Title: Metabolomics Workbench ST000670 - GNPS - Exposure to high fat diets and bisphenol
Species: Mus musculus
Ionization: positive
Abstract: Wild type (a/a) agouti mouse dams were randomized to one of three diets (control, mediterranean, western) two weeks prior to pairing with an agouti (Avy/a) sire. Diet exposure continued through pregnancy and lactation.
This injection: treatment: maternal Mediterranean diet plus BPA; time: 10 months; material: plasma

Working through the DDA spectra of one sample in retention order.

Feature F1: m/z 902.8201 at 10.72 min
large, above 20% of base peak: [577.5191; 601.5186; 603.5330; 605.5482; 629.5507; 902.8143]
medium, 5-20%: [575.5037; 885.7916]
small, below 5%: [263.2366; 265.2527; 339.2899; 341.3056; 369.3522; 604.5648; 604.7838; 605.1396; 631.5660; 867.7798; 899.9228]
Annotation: [M+NH4]+ of TG 54:3, C57H104O6 (rule-based lipid annotation). Only the total of carbons and double bonds is known.
Fragment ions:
  m/z 902.8143 C57H108NO6+ precursor
  m/z 885.7916 C57H105O6+ loss of NH3
  m/z 631.5660 C41H75O4+
  m/z 629.5507 C41H73O4+
  m/z 605.5482 C39H73O4+
  m/z 603.5330 C39H71O4+
  m/z 601.5186 C39H69O4+
  m/z 577.5191 C37H69O4+
  m/z 575.5037 C37H67O4+

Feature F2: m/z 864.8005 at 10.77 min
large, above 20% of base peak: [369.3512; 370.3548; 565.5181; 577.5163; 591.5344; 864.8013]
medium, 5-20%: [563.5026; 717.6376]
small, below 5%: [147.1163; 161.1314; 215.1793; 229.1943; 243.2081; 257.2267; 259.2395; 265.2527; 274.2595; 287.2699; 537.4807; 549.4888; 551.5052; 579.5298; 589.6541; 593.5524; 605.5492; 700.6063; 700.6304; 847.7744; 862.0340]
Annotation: [M+NH4]+ of TG 51:1, C54H102O6 (rule-based lipid annotation). Sum composition; the individual chains are not resolved.
Fragment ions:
  m/z 864.8013 C54H106NO6+ precursor
  m/z 605.5492 C39H73O4+
  m/z 593.5524 C38H73O4+
  m/z 591.5344 C38H71O4+
  m/z 577.5163 C37H69O4+
  m/z 565.5181 C36H69O4+
  m/z 563.5026 C36H67O4+
  m/z 551.5052 C35H67O4+
  m/z 549.4888 C35H65O4+
  m/z 369.3512 C27H45+

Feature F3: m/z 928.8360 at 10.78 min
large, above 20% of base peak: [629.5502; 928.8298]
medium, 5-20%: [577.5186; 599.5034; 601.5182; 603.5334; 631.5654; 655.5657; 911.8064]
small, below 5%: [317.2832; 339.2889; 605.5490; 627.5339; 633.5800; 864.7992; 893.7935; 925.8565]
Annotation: Lipid: TG 56:4 (C59H106O6, [M+NH4]+).
Fragment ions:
  m/z 928.8298 C59H110NO6+ precursor
  m/z 911.8064 C59H107O6+ loss of NH3
  m/z 893.7935 C59H105O5+ loss of H2O + NH3
  m/z 864.7992 C54H106NO6+ loss of C5H4
  m/z 655.5657 C43H75O4+
  m/z 631.5654 C41H75O4+
  m/z 629.5502 C41H73O4+
  m/z 627.5339 C41H71O4+
  m/z 605.5490 C39H73O4+
  m/z 603.5334 C39H71O4+
  m/z 601.5182 C39H69O4+
  m/z 599.5034 C39H67O4+
  m/z 577.5186 C37H69O4+
  m/z 339.2889 C21H39O3+
  m/z 317.2832 C22H37O+

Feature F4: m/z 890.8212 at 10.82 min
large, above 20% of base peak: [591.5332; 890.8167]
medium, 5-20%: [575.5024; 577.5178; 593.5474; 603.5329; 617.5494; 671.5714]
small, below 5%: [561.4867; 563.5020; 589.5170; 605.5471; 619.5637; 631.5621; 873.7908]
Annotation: Level 3: TG 53:2 | C56H104O6 | [M+NH4]+.
Fragment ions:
  m/z 890.8167 C56H108NO6+ precursor
  m/z 873.7908 C56H105O6+ loss of NH3
  m/z 631.5621 C41H75O4+
  m/z 619.5637 C40H75O4+
  m/z 617.5494 C40H73O4+
  m/z 605.5471 C39H73O4+
  m/z 603.5329 C39H71O4+
  m/z 593.5474 C38H73O4+
  m/z 591.5332 C38H71O4+
  m/z 589.5170 C38H69O4+
  m/z 577.5178 C37H69O4+
  m/z 575.5024 C37H67O4+
  m/z 563.5020 C36H67O4+
  m/z 561.4867 C36H65O4+

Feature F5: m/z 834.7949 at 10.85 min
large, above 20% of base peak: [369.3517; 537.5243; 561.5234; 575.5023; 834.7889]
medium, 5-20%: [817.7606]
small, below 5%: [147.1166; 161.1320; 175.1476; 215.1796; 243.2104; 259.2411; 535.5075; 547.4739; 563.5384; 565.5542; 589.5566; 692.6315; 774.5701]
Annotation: C53H104NO5+; most likely C53H100O5 as [M+NH4]+. No structure assigned. Confidence 0.92.
Fragment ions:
  m/z 834.7889 C53H104NO5+ precursor
  m/z 817.7606 C53H101O5+ loss of NH3
  m/z 561.5234 C37H69O3+
  m/z 537.5243 C35H69O3+
  m/z 369.3517 C27H45+

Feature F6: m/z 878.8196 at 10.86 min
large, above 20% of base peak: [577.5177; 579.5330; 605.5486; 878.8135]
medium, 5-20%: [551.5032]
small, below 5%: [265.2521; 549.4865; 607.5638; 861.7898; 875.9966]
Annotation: Level 3: TG 52:1 | C55H104O6 | [M+NH4]+.
Fragment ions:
  m/z 878.8135 C55H108NO6+ precursor
  m/z 605.5486 C39H73O4+
  m/z 579.5330 C37H71O4+
  m/z 577.5177 C37H69O4+
  m/z 551.5032 C35H67O4+

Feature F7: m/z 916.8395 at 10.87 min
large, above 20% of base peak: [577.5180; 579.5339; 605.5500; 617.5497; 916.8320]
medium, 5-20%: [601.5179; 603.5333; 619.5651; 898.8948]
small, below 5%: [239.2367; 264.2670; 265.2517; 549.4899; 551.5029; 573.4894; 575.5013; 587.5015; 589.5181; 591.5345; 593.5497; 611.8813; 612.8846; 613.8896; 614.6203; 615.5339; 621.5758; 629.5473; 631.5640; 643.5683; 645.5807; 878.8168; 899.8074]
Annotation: Level 3: TG 55:3 | C58H106O6 | [M+NH4]+.
Fragment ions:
  m/z 916.8320 C58H110NO6+ precursor
  m/z 899.8074 C58H107O6+ loss of NH3
  m/z 878.8168 C55H108NO6+ loss of C3H2
  m/z 643.5683 C42H75O4+
  m/z 619.5651 C40H75O4+
  m/z 617.5497 C40H73O4+
  m/z 615.5339 C40H71O4+
  m/z 614.6203 C42H80NO+
  m/z 605.5500 C39H73O4+
  m/z 603.5333 C39H71O4+
  m/z 601.5179 C39H69O4+
  m/z 591.5345 C38H71O4+
  m/z 579.5339 C37H71O4+
  m/z 577.5180 C37H69O4+
  m/z 551.5029 C35H67O4+

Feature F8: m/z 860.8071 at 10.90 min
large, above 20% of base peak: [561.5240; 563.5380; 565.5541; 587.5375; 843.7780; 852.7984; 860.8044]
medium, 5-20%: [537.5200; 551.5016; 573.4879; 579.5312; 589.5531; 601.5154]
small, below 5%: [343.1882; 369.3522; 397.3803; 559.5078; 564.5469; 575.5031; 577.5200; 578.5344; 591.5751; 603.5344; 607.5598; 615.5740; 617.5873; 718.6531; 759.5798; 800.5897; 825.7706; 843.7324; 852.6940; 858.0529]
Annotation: C55H106NO5+; most likely C55H102O5 as [M+NH4]+. No structure assigned. Likely class: Glycerolipids. Confidence 0.95.
Fragment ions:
  m/z 860.8044 C55H106NO5+ precursor
  m/z 843.7780 C55H103O5+ loss of NH3
  m/z 603.5344 C39H71O4+
  m/z 589.5531 C39H73O3+
  m/z 587.5375 C39H71O3+
  m/z 579.5312 C37H71O4+
  m/z 575.5031 C37H67O4+
  m/z 565.5541 C37H73O3+
  m/z 563.5380 C37H71O3+
  m/z 561.5240 C37H69O3+
  m/z 551.5016 C35H67O4+
  m/z 537.5200 C35H69O3+
  m/z 397.3803 C29H49+

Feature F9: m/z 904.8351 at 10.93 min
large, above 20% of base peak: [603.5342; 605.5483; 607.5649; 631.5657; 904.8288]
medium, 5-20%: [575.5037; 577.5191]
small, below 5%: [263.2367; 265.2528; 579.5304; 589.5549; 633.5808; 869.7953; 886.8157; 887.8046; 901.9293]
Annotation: Lipid: TG 54:2 (C57H106O6, [M+NH4]+).
Fragment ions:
  m/z 904.8288 C57H110NO6+ precursor
  m/z 887.8046 C57H107O6+ loss of NH3
  m/z 631.5657 C41H75O4+
  m/z 607.5649 C39H75O4+
  m/z 605.5483 C39H73O4+
  m/z 603.5342 C39H71O4+
  m/z 589.5549 C39H73O3+
  m/z 577.5191 C37H69O4+
  m/z 575.5037 C37H67O4+

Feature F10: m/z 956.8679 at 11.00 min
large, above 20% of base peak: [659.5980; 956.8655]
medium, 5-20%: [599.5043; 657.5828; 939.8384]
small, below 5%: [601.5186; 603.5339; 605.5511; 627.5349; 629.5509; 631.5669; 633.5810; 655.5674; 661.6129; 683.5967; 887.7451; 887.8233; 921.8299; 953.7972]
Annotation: Level 3: TG 58:4 | C61H110O6 | [M+NH4]+. Sum composition; the individual chains are not resolved.
Fragment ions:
  m/z 956.8655 C61H114NO6+ precursor
  m/z 939.8384 C61H111O6+ loss of NH3
  m/z 683.5967 C45H79O4+
  m/z 659.5980 C43H79O4+
  m/z 657.5828 C43H77O4+
  m/z 655.5674 C43H75O4+
  m/z 633.5810 C41H77O4+
  m/z 631.5669 C41H75O4+
  m/z 629.5509 C41H73O4+
  m/z 627.5349 C41H71O4+
  m/z 605.5511 C39H73O4+
  m/z 601.5186 C39H69O4+
  m/z 599.5043 C39H67O4+

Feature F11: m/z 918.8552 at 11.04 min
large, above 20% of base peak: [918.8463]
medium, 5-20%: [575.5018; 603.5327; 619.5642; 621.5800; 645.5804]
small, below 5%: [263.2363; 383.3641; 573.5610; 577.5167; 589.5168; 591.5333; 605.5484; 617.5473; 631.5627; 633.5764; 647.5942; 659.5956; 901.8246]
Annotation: triacylglycerol; TG 55:2; C58H108O6; [M+NH4]+.
Fragment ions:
  m/z 918.8463 C58H112NO6+ precursor
  m/z 901.8246 C58H109O6+ loss of NH3
  m/z 645.5804 C42H77O4+
  m/z 631.5627 C41H75O4+
  m/z 621.5800 C40H77O4+
  m/z 619.5642 C40H75O4+
  m/z 617.5473 C40H73O4+
  m/z 605.5484 C39H73O4+
  m/z 603.5327 C39H71O4+
  m/z 591.5333 C38H71O4+
  m/z 589.5168 C38H69O4+
  m/z 577.5167 C37H69O4+
  m/z 575.5018 C37H67O4+
  m/z 383.3641 C28H47+
  m/z 263.2363 C18H31O+

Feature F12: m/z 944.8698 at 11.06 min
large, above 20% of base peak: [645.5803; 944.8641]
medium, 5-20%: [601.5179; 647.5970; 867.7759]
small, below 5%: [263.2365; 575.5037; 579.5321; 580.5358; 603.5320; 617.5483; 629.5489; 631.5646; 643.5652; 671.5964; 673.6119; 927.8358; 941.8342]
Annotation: Lipid: TG 57:3 (C60H110O6, [M+NH4]+).
Fragment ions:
  m/z 944.8641 C60H114NO6+ precursor
  m/z 927.8358 C60H111O6+ loss of NH3
  m/z 867.7759 C57H103O5+ loss of C3H11NO
  m/z 671.5964 C44H79O4+
  m/z 647.5970 C42H79O4+
  m/z 645.5803 C42H77O4+
  m/z 631.5646 C41H75O4+
  m/z 629.5489 C41H73O4+
  m/z 617.5483 C40H73O4+
  m/z 603.5320 C39H71O4+
  m/z 601.5179 C39H69O4+
  m/z 579.5321 C37H71O4+
  m/z 575.5037 C37H67O4+

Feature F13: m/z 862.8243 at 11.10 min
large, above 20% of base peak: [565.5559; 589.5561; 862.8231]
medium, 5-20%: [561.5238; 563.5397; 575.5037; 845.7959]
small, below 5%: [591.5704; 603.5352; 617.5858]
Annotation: Best ion formula, uncertain: C55H108NO5+.
Fragment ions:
  m/z 862.8231 C55H108NO5+ precursor
  m/z 845.7959 C55H105O5+ loss of NH3
  m/z 589.5561 C39H73O3+
  m/z 565.5559 C37H73O3+
  m/z 563.5397 C37H71O3+
  m/z 561.5238 C37H69O3+

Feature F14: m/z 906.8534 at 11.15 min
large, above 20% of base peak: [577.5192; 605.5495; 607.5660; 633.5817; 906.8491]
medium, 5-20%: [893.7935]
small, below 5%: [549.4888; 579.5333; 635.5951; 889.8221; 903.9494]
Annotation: Level 3: TG 54:1 | C57H108O6 | [M+NH4]+.
Fragment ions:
  m/z 906.8491 C57H112NO6+ precursor
  m/z 635.5951 C41H79O4+
  m/z 633.5817 C41H77O4+
  m/z 607.5660 C39H75O4+
  m/z 605.5495 C39H73O4+
  m/z 579.5333 C37H71O4+
  m/z 577.5192 C37H69O4+

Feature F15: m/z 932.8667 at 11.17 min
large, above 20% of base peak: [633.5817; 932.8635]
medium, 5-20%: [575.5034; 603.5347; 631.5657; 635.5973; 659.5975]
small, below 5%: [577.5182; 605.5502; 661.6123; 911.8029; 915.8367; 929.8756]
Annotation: Lipid: TG 56:2 (C59H110O6, [M+NH4]+).
Fragment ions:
  m/z 932.8635 C59H114NO6+ precursor
  m/z 915.8367 C59H111O6+ loss of NH3
  m/z 659.5975 C43H79O4+
  m/z 635.5973 C41H79O4+
  m/z 633.5817 C41H77O4+
  m/z 631.5657 C41H75O4+
  m/z 605.5502 C39H73O4+
  m/z 603.5347 C39H71O4+
  m/z 577.5182 C37H69O4+
  m/z 575.5034 C37H67O4+

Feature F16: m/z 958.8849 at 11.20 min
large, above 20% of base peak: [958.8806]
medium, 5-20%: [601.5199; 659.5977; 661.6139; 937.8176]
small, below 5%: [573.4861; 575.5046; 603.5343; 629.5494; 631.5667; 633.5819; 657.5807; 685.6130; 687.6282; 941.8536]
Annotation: Level 3: TG 58:3 | C61H112O6 | [M+NH4]+.
Fragment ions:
  m/z 958.8806 C61H116NO6+ precursor
  m/z 941.8536 C61H113O6+ loss of NH3
  m/z 687.6282 C45H83O4+
  m/z 685.6130 C45H81O4+
  m/z 661.6139 C43H81O4+
  m/z 659.5977 C43H79O4+
  m/z 657.5807 C43H77O4+
  m/z 633.5819 C41H77O4+
  m/z 631.5667 C41H75O4+
  m/z 629.5494 C41H73O4+
  m/z 603.5343 C39H71O4+
  m/z 601.5199 C39H69O4+
  m/z 575.5046 C37H67O4+
  m/z 573.4861 C37H65O4+

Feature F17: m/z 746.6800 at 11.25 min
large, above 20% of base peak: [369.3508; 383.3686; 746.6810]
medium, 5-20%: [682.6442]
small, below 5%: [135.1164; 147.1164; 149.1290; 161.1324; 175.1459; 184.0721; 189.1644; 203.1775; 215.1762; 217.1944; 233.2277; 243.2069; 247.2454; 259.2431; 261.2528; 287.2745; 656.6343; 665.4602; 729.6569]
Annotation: Level 3: CE 24:4 | C51H84O2 | [M+NH4]+.
Fragment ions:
  m/z 746.6810 C51H88NO2+ precursor
  m/z 682.6442 C46H84NO2+ loss of C5H4
  m/z 383.3686 C28H47+
  m/z 369.3508 C27H45+

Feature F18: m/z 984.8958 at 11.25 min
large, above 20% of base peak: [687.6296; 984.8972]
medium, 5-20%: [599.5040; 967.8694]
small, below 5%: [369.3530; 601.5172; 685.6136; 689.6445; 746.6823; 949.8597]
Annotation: triacylglycerol; TG 60:4; C63H114O6; [M+NH4]+.
Fragment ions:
  m/z 984.8972 C63H118NO6+ precursor
  m/z 967.8694 C63H115O6+ loss of NH3
  m/z 687.6296 C45H83O4+
  m/z 685.6136 C45H81O4+
  m/z 599.5040 C39H67O4+
  m/z 369.3530 C27H45+
